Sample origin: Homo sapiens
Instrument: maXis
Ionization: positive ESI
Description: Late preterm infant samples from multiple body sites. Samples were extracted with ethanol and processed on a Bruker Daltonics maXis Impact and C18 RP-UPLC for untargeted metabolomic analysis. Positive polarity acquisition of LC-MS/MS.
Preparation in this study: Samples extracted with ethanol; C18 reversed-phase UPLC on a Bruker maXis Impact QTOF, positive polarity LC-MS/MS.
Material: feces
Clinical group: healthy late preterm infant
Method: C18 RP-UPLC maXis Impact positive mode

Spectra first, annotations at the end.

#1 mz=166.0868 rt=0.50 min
(77.039, 4)
(79.055, 5) = C6H7+ (*c1ccccc1)
(91.055, 6) = C7H7+ benzyl/tropylium
(93.070, 5) = C7H9+ (*Cc1ccccc1)
(95.050, 8) = C6H7O+ loss of C3H5NO
(102.047, 3)
(103.055, 72) = C8H7+ loss of CH5NO2
(104.058, 4)
(105.046, 10)
(118.066, 2) = C8H8N+ loss of CH4O2
(120.081, 100) = C8H10N+ phenylalanine immonium
(121.084, 10)
#2 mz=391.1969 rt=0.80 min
(84.082, 44) = C5H10N+
(91.057, 12)
(129.104, 42) = C6H13N2O+
(130.065, 13) = C9H8N+
(130.087, 44) = C6H12NO2+
(147.112, 17) = C6H15N2O2+
(175.086, 70) = C10H11N2O+
(203.025, 8)
(203.083, 70) = C11H11N2O2+
(204.086, 26)
(215.021, 11)
(230.140, 9) = C11H20NO4+
(245.093, 100) = C13H13N2O3+
(246.098, 13)
(391.200, 41) = C19H27N4O5+ (precursor)
#3 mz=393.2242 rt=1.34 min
(72.083, 13) = C4H10N+
(150.092, 57) = C9H12NO+
(154.088, 14) = C8H12NO2+
(164.108, 13) = C10H14NO+
(180.102, 17) = C10H14NO2+
(182.120, 18) = C10H16NO2+
(198.114, 29) = C10H16NO3+
(212.130, 21) = C11H18NO3+
(216.123, 100) = C10H18NO4+
(230.138, 30) = C11H20NO4+
(231.171, 11) = C11H23N2O3+
(258.136, 17)
(309.184, 70) = C16H25N2O4+ loss of CH8O4
(310.184, 11) = C13H28NO7+ loss of C4H5NO
(311.199, 9) = C16H27N2O4+ loss of CH6O4
(339.195, 18) = C17H27N2O5+ loss of 3 H2O
(357.202, 24) = C17H29N2O6+ loss of 2 H2O
(358.198, 9)
#4 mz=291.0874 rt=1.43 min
(119.050, 3) = C8H7O+
(123.045, 67) = C7H7O2+
(124.050, 5)
(131.009, 4)
(132.067, 5)
(139.040, 100) = C7H7O3+
(140.042, 11)
(143.050, 4) = C10H7O+
(147.045, 39) = C9H7O2+
(161.060, 16) = C10H9O2+
(165.055, 5) = C9H9O3+
(177.054, 6) = C10H9O3+
(179.072, 4) = C10H11O3+
(189.056, 4) = C11H9O3+
(197.014, 4)
(207.066, 12) = C11H11O4+ loss of C4H4O2
(217.078, 5)
(259.119, 4)
#5 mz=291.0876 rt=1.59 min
(95.050, 3)
(119.051, 9) = C8H7O+
(123.045, 77) = C7H7O2+
(124.048, 7)
(137.025, 5) = C7H5O3+
(139.040, 100) = C7H7O3+
(140.043, 13)
(143.048, 6) = C10H7O+
(147.045, 31) = C9H7O2+
(148.048, 5)
(151.038, 3) = C8H7O3+
(161.060, 20) = C10H9O2+
(165.054, 9) = C9H9O3+
(179.072, 13) = C10H11O3+
(181.051, 4)
(189.054, 6) = C11H9O3+
(207.067, 15) = C11H11O4+ loss of C4H4O2
(208.070, 4)
#6 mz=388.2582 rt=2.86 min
(89.062, 100) = C4H9O2+ (*CCOCCO)
(90.064, 6)
(107.072, 4)
(128.109, 3)
(133.088, 83) = C6H13O3+ (*CCOCCOCCO)
(134.089, 5)
(177.115, 20)
(195.123, 3)
(327.207, 3)
(371.232, 8) = C16H35O9+ loss of NH3
#7 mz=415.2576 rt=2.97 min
(84.084, 2)
(87.045, 4) = C4H7O2+
(89.061, 90) = C4H9O2+
(90.065, 3)
(107.074, 2)
(123.117, 5)
(133.087, 100) = C6H13O3+
(134.092, 7)
(145.051, 3)
(159.067, 4)
(177.114, 21) = C8H17O4+
(178.118, 3)
(202.109, 19)
(216.126, 13)
(231.057, 4)
(239.154, 2)
(249.065, 3)
#8 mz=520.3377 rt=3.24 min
(87.047, 5)
(89.062, 74) = C4H9O2+
(103.042, 4)
(131.071, 4)
(133.087, 100) = C6H13O3+
(134.091, 9)
(156.083, 17) = C11H10N+
(174.093, 7) = C11H12NO+
(175.097, 4) = C8H15O4+
(177.114, 34)
(201.107, 5)
(221.142, 6)
(342.190, 4)
(360.196, 5)
(415.258, 4)
(503.315, 13)
(504.318, 4)
(520.340, 4) = C22H50NO12+ (precursor)
#9 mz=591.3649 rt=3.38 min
(87.046, 6)
(89.062, 60) = C4H9O2+ (*CCOCCO)
(90.067, 3)
(107.072, 3)
(131.073, 6)
(133.088, 100) = C6H13O3+ (*CCOCCOCCO)
(134.091, 7)
(175.098, 4) = C8H15O4+
(177.115, 30)
(178.118, 3)
(221.141, 5)
(275.093, 3)
(275.130, 3)
(279.122, 3)
(337.110, 5)
(591.369, 2)
#10 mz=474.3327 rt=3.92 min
(87.044, 7) = C4H7O2+
(87.082, 18) = C5H11O+
(89.061, 100) = C4H9O2+
(90.065, 7)
(107.073, 4)
(117.091, 5) = C6H13O2+
(131.108, 47) = C7H15O2+
(132.113, 5)
(133.088, 99) = C6H13O3+
(134.092, 7)
(175.134, 21) = C9H19O3+
(177.114, 38) = C8H17O4+
(178.119, 4)
(221.141, 5)
(239.152, 4)
(415.252, 5) = C18H39O10+ loss of C3H9N
(457.305, 12) = C21H45O10+ loss of NH3
(458.309, 4)
#11 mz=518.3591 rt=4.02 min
(73.068, 5)
(87.046, 4)
(87.083, 24)
(89.061, 100) = C4H9O2+
(90.065, 10)
(107.071, 3)
(117.092, 6) = C6H13O2+
(131.108, 49) = C7H15O2+
(133.088, 82) = C6H13O3+
(134.091, 6)
(175.134, 21) = C9H19O3+
(176.139, 4)
(177.114, 27) = C8H17O4+
(178.116, 3)
(221.139, 5) = C10H21O5+
(501.334, 13)
(502.329, 4) = C22H48NO11+ loss of CH4
(518.362, 4)
#12 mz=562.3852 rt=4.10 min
(87.045, 6) = C4H7O2+
(87.082, 16) = C5H11O+
(89.061, 85) = C4H9O2+
(90.066, 5)
(117.094, 13)
(131.108, 64) = C7H15O2+
(133.088, 100) = C6H13O3+
(134.091, 6)
(175.135, 23) = C9H19O3+
(177.114, 45) = C8H17O4+
(221.139, 5) = C10H21O5+
(251.131, 5)
(265.164, 5) = C12H25O6+
(337.107, 10)
(349.205, 7)
(391.091, 5)
(545.357, 23) = C25H53O12+ loss of NH3
(562.386, 13) = C25H56NO12+ (precursor)
#13 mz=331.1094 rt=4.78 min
(81.068, 2)
(105.032, 27) = C7H5O+
(106.036, 3)
(149.057, 100) = C4H9N2O4+
(150.061, 9)
(215.016, 2)
(331.110, 28) = C17H16FN2O4+ (precursor)
#14 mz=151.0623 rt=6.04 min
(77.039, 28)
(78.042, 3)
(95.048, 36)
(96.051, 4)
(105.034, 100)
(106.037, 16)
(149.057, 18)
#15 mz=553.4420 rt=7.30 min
(71.088, 10)
(85.104, 16)
(87.046, 6)
(89.062, 76)
(97.104, 4)
(111.118, 6) = C8H15+
(127.152, 5)
(133.089, 100)
(134.091, 6)
(177.115, 36)
(178.119, 5)
(184.078, 23) = C12H10NO+
(221.142, 8)
(289.168, 5)
(318.214, 4)
(333.196, 4)
(371.232, 5)
(551.367, 29)
#16 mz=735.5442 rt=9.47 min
(79.064, 3)
(87.045, 10) = C4H7O2+
(99.082, 8) = C6H11O+
(101.096, 4) = C6H13O+
(108.087, 25)
(115.076, 16) = C6H11O2+
(117.093, 28) = C6H13O2+
(118.095, 4)
(137.108, 8)
(157.124, 15) = C9H17O2+
(166.129, 4)
(175.135, 28)
(184.075, 100)
(185.079, 5)
(233.175, 10)
(291.222, 4)
(732.572, 3)
(733.513, 3)
#17 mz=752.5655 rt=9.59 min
(129.056, 8) = C6H9O3+
(133.102, 9) = C10H13+
(157.103, 6) = C12H13+
(184.075, 8)
(203.180, 11) = C15H23+
(269.230, 8)
(294.320, 11)
(307.303, 20) = C21H39O+
(361.275, 100) = C23H37O3+
(362.281, 30)
(363.287, 6)
(392.294, 17)
(611.538, 12) = C41H71O3+
(612.553, 5)
(749.463, 8)
(749.510, 6)
(749.948, 6)
(750.513, 6)
#18 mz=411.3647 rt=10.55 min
(81.072, 5)
(93.071, 5)
(95.087, 11) = C7H11+
(97.102, 5)
(109.102, 9) = C8H13+
(121.102, 6) = C9H13+
(133.103, 4)
(135.117, 10) = C10H15+
(149.097, 11) = C10H13O+
(149.133, 8) = C11H17+
(161.097, 16) = C11H13O+
(163.113, 10) = C11H15O+
(163.150, 13) = C12H19+
(171.117, 5) = C13H15+
(175.113, 18) = C12H15O+
(177.163, 5) = C13H21+
(275.274, 21) = C20H35+
(411.364, 100) = C29H47O+ (precursor)
#19 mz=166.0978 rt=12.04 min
(83.062, 10) = C4H7N2+ loss of C4H5NO
(94.067, 5)
(107.063, 9)
(109.077, 5) = C6H9N2+ loss of C2H3NO
(121.082, 8)
(123.093, 13) = C7H11N2+ loss of HNCO
(124.088, 100) = C6H10N3+ loss of C2H2O
(125.084, 14)

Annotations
1 (166.0868): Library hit: Phenylalanine; C9H11NO2; [M+H]+; NC(Cc1ccccc1)C(=O)O. Compound class: Carboxylic acids and derivatives.
2 (391.1969): Likely formula C19H26N4O5 ([M+H]+, ion C19H27N4O5+). Class: Carboxylic acids and derivatives.
Ranked candidates for C19H26N4O5 [M+H]+: NCCCCC(NC(=O)CC1NC(=O)C(Cc2ccccc2)NC1=O)C(=O)O (in silico): 19%; other: 81%
3 (393.2242): Likely formula C17H32N2O8 ([M+H]+, ion C17H33N2O8+). Class: Carboxylic acids and derivatives.
4 (291.0874): [M+H]+ of epicatechin (C15H14O6); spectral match. Oc1cc(O)c2c(c1)OC(c1ccc(O)c(O)c1)C(O)C2 Could also be 3`,4,4`,5,7-Pentahydroxyflavan (Oc1cc(O)c2c(c1)OC(c1ccc(O)c(O)c1)CC2O). Class: Phenylpropanoids and polyketides > Flavonoids.
5 (291.0876): C15H14O6, seen as [M+H]+. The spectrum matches epicatechin, Oc1cc(O)c2c(c1)OC(c1ccc(O)c(O)c1)C(O)C2 (MSI level 2). The isomer 3`,4,4`,5,7-Pentahydroxyflavan (Oc1cc(O)c2c(c1)OC(c1ccc(O)c(O)c1)CC2O) fits about as well. Compound class: Phenylpropanoids and polyketides > Flavonoids.
6 (388.2582): C16H34O9, seen as [M+NH4]+; assigned to Octaethylene glycol, OCCOCCOCCOCCOCCOCCOCCOCCO. Class: Organooxygen compounds.
Ranked candidates for C16H34O9 [M+NH4]+: Octaethylene glycol, OCCOCCOCCOCCOCCOCCOCCOCCO: 93%; other: 7%
7 (415.2576): Tentative: Nonaethylene glycol (C18H38O10, [M+H]+), C(O)COCCOCCOCCOCCOCCOCCOCCOCCO, or a close isomer. Compound class: Organic oxygen compounds > Organooxygen compounds.
8 (520.3377): The ion is C22H50NO12+. Class: Organooxygen compounds.
9 (591.3649): C26H54O14, seen as [M+H]+; assigned to HO-PEG13-OH, OCCOCCOCCOCCOCCOCCOCCOCCOCCOCCOCCOCCOCCO. Class: Organooxygen compounds.
Ranked candidates for C26H54O14 [M+H]+: HO-PEG13-OH, OCCOCCOCCOCCOCCOCCOCCOCCOCCOCCOCCOCCOCCO: 94%; other: 6%
10 (474.3327): Likely formula C21H44O10 ([M+NH4]+, ion C21H48NO10+). Class: Organooxygen compounds.
Ranked candidates for C21H44O10 [M+NH4]+: CCCOCCOCCOCCOCCOCCOCCOCCOCCOCCO: 44%; CC(C)OCCOCCOCCOCCOCCOCCOCCOCCOCCO: 14%; CC(C)C(O)COCCOCCOCCOCCOCCOCCOCCOCCO: 4%; other: 38%
11 (518.3591): Likely formula C23H48O11 ([M+NH4]+, ion C23H52NO11+). Class: Organooxygen compounds. Confidence 0.98.
Ranked candidates for C23H48O11 [M+NH4]+: CCCOCCOCCOCCOCCOCCOCCOCCOCCOCCOCCO: 22%; CC(C)OCCOCCOCCOCCOCCOCCOCCOCCOCCOCCO: 18%; other: 60%
12 (562.3852): Likely formula C25H52O12 ([M+NH4]+, ion C25H56NO12+). Class: Organooxygen compounds. Confidence 0.97.
Ranked candidates for C25H52O12 [M+NH4]+: CCCOCCOCCOCCOCCOCCOCCOCCOCCOCCOCCOCCO: 43%; CC(C)OCCOCCOCCOCCOCCOCCOCCOCCOCCOCCOCCO: 24%; other: 33%
13 (331.1094): C17H16FN2O4+ fits the precursor and fragments; [M+H]+ of C17H15FN2O4. Structure not assigned.
14 (151.0623): Likely formula C6H6N4O ([M+H]+, ion C6H7N4O+). Confidence 0.91.
15 (553.4420): The ion is C28H61N2O8+. Another ion of the same compound would help confirm this.
16 (735.5442): The ion is C42H76N2O6P+.
17 (752.5655): The ion is C43H79NO7P+. Class: Glycerophospholipids.
18 (411.3647): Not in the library, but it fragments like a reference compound (CC(C)CCCC(C)C1CCC2C3=CC=C4CC(=O)CCC4(C)C3CCC21C) offset by +28.0313 = +C2H4. Ion C29H47O+, neutral C29H46O. The scaffold is a hypothesis.
19 (166.0978): Likely formula C8H11N3O ([M+H]+, ion C8H12N3O+). Confidence 0.97.
